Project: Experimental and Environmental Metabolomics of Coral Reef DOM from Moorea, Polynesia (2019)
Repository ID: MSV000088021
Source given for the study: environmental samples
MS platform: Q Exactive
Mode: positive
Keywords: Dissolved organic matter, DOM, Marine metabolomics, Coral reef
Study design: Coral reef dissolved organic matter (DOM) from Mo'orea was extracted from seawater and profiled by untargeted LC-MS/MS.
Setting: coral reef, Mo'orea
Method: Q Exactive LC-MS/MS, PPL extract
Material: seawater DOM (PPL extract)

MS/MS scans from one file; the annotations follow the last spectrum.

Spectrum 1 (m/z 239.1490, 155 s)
87.0443(2)
89.0598(100) [C4H9O2+]
105.0335(2)
107.0704(3)
132.0445(1)
133.0860(46) [C6H13O3+]
151.0967(4)
163.0757(2)
164.0708(1)
177.1124(4) [C8H17O4+ loss of C2H6O2]
195.1228(3)
239.1491(11) [precursor]
Spectrum 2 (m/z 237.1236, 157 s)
86.0965(22) [C5H12N+]
87.0442(26) [C4H7O2+]
87.0998(12)
93.0701(4) [C7H9+]
95.0490(3)
105.0702(4)
107.0855(5) [C8H11+]
109.0650(5) [C7H9O+]
111.0442(4)
119.0852(4) [C9H11+]
120.0809(98) [C8H10N+]
121.0649(6) [C8H9O+]
121.1014(5) [C9H13+]
123.0802(3)
131.0858(4) [C10H11+]
133.1016(4)
135.0800(4) [C9H11O+]
136.0760(4)
145.1011(6) [C11H13+ loss of CH4N2O3]
149.0964(6) [C10H13O+ loss of C2H4N2O2]
151.0758(19) [C9H11O2+ loss of C3H6N2O]
152.0790(23)
159.0804(4)
159.1167(4)
163.0762(5) [C10H11O2+ loss of C2H6N2O]
163.1120(4)
166.0865(100) [C9H12NO2+ loss of C3H5NO]
173.0966(6)
177.0908(8) [C11H13O2+ loss of CH4N2O]
191.0702(3)
191.1064(9)
191.1437(4)
213.9227(4)
219.1024(7)
219.1385(6)
237.1238(14) [precursor]
Spectrum 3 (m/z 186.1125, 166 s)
79.0545(4)
81.0702(5) [C6H9+]
84.0445(2)
95.0856(9) [C7H11+ loss of C2H5NO3]
98.0603(2)
98.0965(1)
105.0700(18) [C8H9+ loss of CH7NO3]
107.0858(2)
109.0650(1)
123.0805(62) [C8H11O+ loss of CH5NO2]
125.0596(2)
126.0550(5) [C6H8NO2+ loss of C3H8O]
126.0634(1)
133.0649(5) [C9H9O+ loss of 2 H2O + NH3]
138.0552(2)
140.1069(2)
141.0910(3)
144.0656(3)
151.0755(100) [C9H11O2+ loss of H2O + NH3]
168.0659(1)
168.0806(5)
168.1020(26) [C9H14NO2+ loss of H2O]
169.0860(5) [C9H13O3+ loss of NH3]
186.1124(6) [precursor]
Spectrum 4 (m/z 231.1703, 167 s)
79.0545(5) [C6H7+]
81.0700(5) [C6H9+]
93.0700(5) [C7H9+]
95.0495(4) [C6H7O+]
95.0856(8) [C7H11+]
97.0653(5) [C6H9O+]
99.0551(3)
105.0701(9) [C8H9+]
107.0857(5) [C8H11+]
111.0442(3)
111.0804(3)
123.0807(23) [C8H11O+]
125.0959(3)
130.1228(3)
131.0862(3)
133.0651(4)
133.1015(3)
135.0807(4) [C9H11O+ loss of C2H12N2O2]
143.0870(3)
145.1013(3)
151.0756(93)
156.1022(5) [C8H14NO2+ loss of C3H9NO]
157.1013(5)
168.1022(75) [C9H14NO2+ loss of C2H9NO]
169.0863(3)
170.1181(3)
185.0959(4)
185.1334(4)
186.1127(100) [C9H16NO3+ loss of C2H7N]
189.9921(4)
196.1333(10) [C11H18NO2+ loss of H2O + NH3]
199.1085(3)
213.1093(4)
213.1275(4)
214.1432(15) [C11H20NO3+ loss of NH3]
231.1729(8) [precursor]
Spectrum 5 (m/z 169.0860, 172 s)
79.0545(10) [C6H7+ loss of C3H6O3]
81.0701(49) [C6H9+ loss of C3H4O3]
83.0494(5) [C5H7O+ loss of C4H6O2]
91.0544(5) [C7H7+ loss of C2H6O3]
93.0700(13) [C7H9+ loss of C2H4O3]
95.0493(13) [C6H7O+ loss of C3H6O2]
95.0856(25) [C7H11+ loss of C2H2O3]
97.0649(7) [C6H9O+ loss of C3H4O2]
101.0597(7) [C5H9O2+ loss of C4H4O]
105.0699(28) [C8H9+ loss of CH2O2 + H2O]
107.0856(91) [C8H11+ loss of CH2O3]
109.0284(5) [C6H5O2+ loss of C3H8O]
109.0649(100) [C7H9O+ loss of C2H4O2]
109.1011(13)
110.0603(8)
111.0441(45) [C6H7O2+ loss of C3H6O]
111.0804(5) [C7H11O+ loss of C2H2O2]
113.0596(5) [C6H9O2+ loss of C3H4O]
123.0805(70) [C8H11O+ loss of CH2O2]
123.1165(10)
124.1122(6)
125.0600(14) [C7H9O2+ loss of C2H4O]
125.1074(6)
126.0548(4)
127.0754(10) [C7H11O2+ loss of C2H2O]
127.0865(7)
128.0191(4)
133.0649(35) [C9H9O+ loss of 2 H2O]
133.1013(6)
141.0918(7) [C8H13O2+ loss of CO]
146.0297(5)
151.0755(47) [C9H11O2+ loss of H2O]
151.0866(7)
151.1118(23)
155.0336(9)
169.0860(32) [precursor]
Spectrum 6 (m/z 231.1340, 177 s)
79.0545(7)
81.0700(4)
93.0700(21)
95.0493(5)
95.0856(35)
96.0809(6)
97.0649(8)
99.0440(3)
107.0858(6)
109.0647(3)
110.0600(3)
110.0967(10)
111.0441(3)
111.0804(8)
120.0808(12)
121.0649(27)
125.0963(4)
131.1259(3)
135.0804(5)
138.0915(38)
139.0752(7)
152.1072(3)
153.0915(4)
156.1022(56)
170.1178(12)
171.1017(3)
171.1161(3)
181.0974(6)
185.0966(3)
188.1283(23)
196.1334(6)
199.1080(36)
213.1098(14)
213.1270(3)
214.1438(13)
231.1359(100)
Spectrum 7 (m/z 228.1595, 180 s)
81.0703(1)
83.0859(4)
84.0892(4)
93.0703(1)
95.0857(2)
100.1122(100) [C6H14N+]
101.1155(94)
107.0859(1)
109.1010(1)
117.1389(1)
118.1422(1)
123.0806(43) [C8H11O+]
125.0596(1)
140.0903(1)
147.0809(3)
147.1169(1)
149.0600(2)
151.0757(2)
151.1122(1)
163.9408(3)
165.0912(30) [C10H13O2+ loss of C2H9NO]
168.0656(1)
168.1027(2)
183.1020(2)
193.0868(4)
193.1234(1)
210.1684(62)
211.0969(3)
Spectrum 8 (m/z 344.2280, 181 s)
86.0967(1)
87.0443(5) [C4H7O2+]
89.0598(100) [C4H9O2+ (piece *CCOCCO)]
99.0442(1)
107.0703(2)
133.0860(71) [C6H13O3+ (piece *CCOCCOCCO)]
151.0969(1)
177.1123(18) [C8H17O4+ (piece *CCOCCOCCOCCO)]
185.0926(2)
195.1225(2)
221.1384(2)
239.1491(4) [C10H23O6+ (piece *OCCOCCOCCOCCOCCO)]
283.1751(4)
309.1333(1)
327.2018(43) [C14H31O8+ loss of NH3]
Spectrum 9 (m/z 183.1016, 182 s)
79.0544(5) [C6H7+]
81.0701(15) [C6H9+]
83.0493(5) [C5H7O+]
85.0285(3)
85.0649(3)
91.0543(3)
93.0700(25) [C7H9+ loss of C3H6O3]
95.0492(12) [C6H7O+ loss of C4H8O2]
95.0856(31) [C7H11+ loss of C3H4O3]
97.0649(27) [C6H9O+ loss of C4H6O2]
99.0441(100) [C5H7O2+ loss of C5H8O]
101.0598(4)
105.0699(6) [C8H9+ loss of C2H6O3]
109.0650(8) [C7H9O+ loss of C3H6O2]
109.1013(13) [C8H13+ loss of C2H2O3]
111.0805(5) [C7H11O+ loss of C3H4O2]
113.0597(3)
113.9638(26)
119.0857(20) [C9H11+ loss of CH2O2 + H2O]
121.0649(3)
123.0446(3)
123.0805(76) [C8H11O+ loss of C2H4O2]
125.0598(63) [C7H9O2+ loss of C3H6O]
127.0755(18) [C7H11O2+ loss of C3H4O]
131.9744(11)
137.0607(3)
137.0962(48) [C9H13O+ loss of CH2O2]
141.0659(3)
141.0911(14) [C8H13O2+ loss of C2H2O]
141.9585(6)
147.0806(20) [C10H11O+ loss of 2 H2O]
153.0912(7) [C9H13O2+ loss of CH2O]
155.1068(29) [C9H15O2+ loss of CO]
159.9693(5)
165.0912(73) [C10H13O2+ loss of H2O]
183.1016(64) [precursor]
Spectrum 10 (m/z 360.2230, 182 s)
86.0966(5) [C5H12N+]
87.0442(100) [C4H7O2+]
89.0598(9) [C4H9O2+]
95.0493(3)
97.0648(1)
113.0598(7) [C6H9O2+]
117.0912(3)
131.0704(25) [C6H11O3+]
133.0859(4)
157.0866(2)
175.0967(5) [C8H15O4+]
177.1122(1)
199.1808(3)
201.1124(2)
219.1229(10)
227.1755(1)
307.1749(5) [C14H27O7+ loss of 2 H2O + NH3]
Spectrum 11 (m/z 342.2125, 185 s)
87.0442(100) [C4H7O2+]
89.0597(43) [C4H9O2+]
95.0858(3)
99.0443(6) [C5H7O2+]
103.0391(59) [C4H7O3+]
103.0753(6) [C5H11O2+]
113.0597(5) [C6H9O2+]
130.1185(3)
131.0704(28) [C6H11O3+]
133.0861(23) [C6H13O3+]
133.1012(4)
147.0650(8) [C6H11O4+]
163.0966(8) [C7H15O4+]
175.0961(13) [C8H15O4+]
177.1125(11) [C8H17O4+]
187.1125(5) [C13H15O+]
191.0914(4)
209.1031(4)
215.1077(4)
219.1027(4)
219.1228(4)
229.0855(4)
233.1163(3)
251.1488(5) [C11H23O6+ loss of C3H9NO2]
269.1591(6) [C11H25O7+ loss of C3H7NO]
279.1199(4)
279.1473(3)
288.9881(6)
289.1407(4)
297.1236(4)
297.1549(53) [C12H25O8+ loss of C2H7N]
307.1183(10)
307.1546(8)
325.1275(8)
325.1633(7)
342.2083(7)
Spectrum 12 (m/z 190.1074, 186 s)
79.0544(2)
81.0701(10) [C6H9+]
83.0492(2)
85.0285(2)
85.0649(2)
93.0699(3)
95.0492(2)
95.0856(1)
97.0649(2)
98.0600(1)
99.0441(2)
105.0336(6) [C7H5O+ loss of CH11NO3]
109.0650(15) [C7H9O+ loss of CH7NO3]
109.1011(2)
111.0442(10) [C6H7O2+ loss of C2H9NO2]
113.0594(2)
121.9657(1)
126.0554(1)
127.0755(22) [C7H11O2+ loss of CH5NO2]
129.0908(1)
137.0598(86) [C8H9O2+ loss of 2 H2O + NH3]
137.0957(2)
144.1019(2)
148.0757(2)
148.9324(1)
155.0704(43) [C8H11O3+ loss of H2O + NH3]
155.1062(5)
162.0549(7)
162.0913(3)
166.9432(1)
172.0756(4)
173.0811(100) [C8H13O4+ loss of NH3]

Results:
1 (239.1490): Composition C10H23O6+; not identified further. Likely class: Organooxygen compounds. May be an in-source fragment.
2 (237.1236): Likely formula C12H16N2O3 ([M+H]+, ion C12H17N2O3+). Likely class: Carboxylic acids and derivatives. Estimated probability 0.98.
3 (186.1125): Composition C9H16NO3+; not identified further. Estimated probability 1.00.
4 (231.1703): Tentative composition C11H23N2O3+.
5 (169.0860): Composition C9H13O3+; not identified further.
Candidates for C9H12O3 [M+H]+, with the chance of each: 3-methyl-2-(3-oxobutyl)-2H-furan-5-one, CC(=O)CCC1OC(=O)C=C1C 0.18; Epoxyoxophorone, CC1(C)CC(=O)C2OC2(C)C1=O 0.04; 2-(3-oxobutyl)cyclopentane-1,3-dione, CC(=O)CCC1C(=O)CCC1=O 0.03; CC(=O)CCC1=C(C)COC1=O (in silico) 0.03; none of these 0.72
6 (231.1340): Not annotated.
7 (228.1595): Composition C12H22NO3+; not identified further.
8 (344.2280): Best structure, with high confidence: heptaethylene glycol, OCCOCCOCCOCCOCCOCCOCCO (C14H30O8, [M+NH4]+). Likely class: Organooxygen compounds.
Candidates for C14H30O8 [M+NH4]+, with the chance of each: heptaethylene glycol, OCCOCCOCCOCCOCCOCCOCCO 0.96; none of these 0.04
9 (183.1016): Composition C10H15O3+; not identified further. Estimated probability 1.00.
10 (360.2230): Composition C14H34NO9+; not identified further. Another ion of the same compound would help confirm this.
11 (342.2125): Likely formula C14H28O8 ([M+NH4]+, ion C14H32NO8+).
Candidates for C14H28O8 [M+NH4]+, with the chance of each: CCOC(=O)COCCOCCOCCOCCOCCO 0.13; formylmethyl hexaethylene glycol, O=CCOCCOCCOCCOCCOCCOCCO 0.09; none of these 0.78
12 (190.1074): Composition C8H16NO4+; not identified further. Estimated probability 1.00.
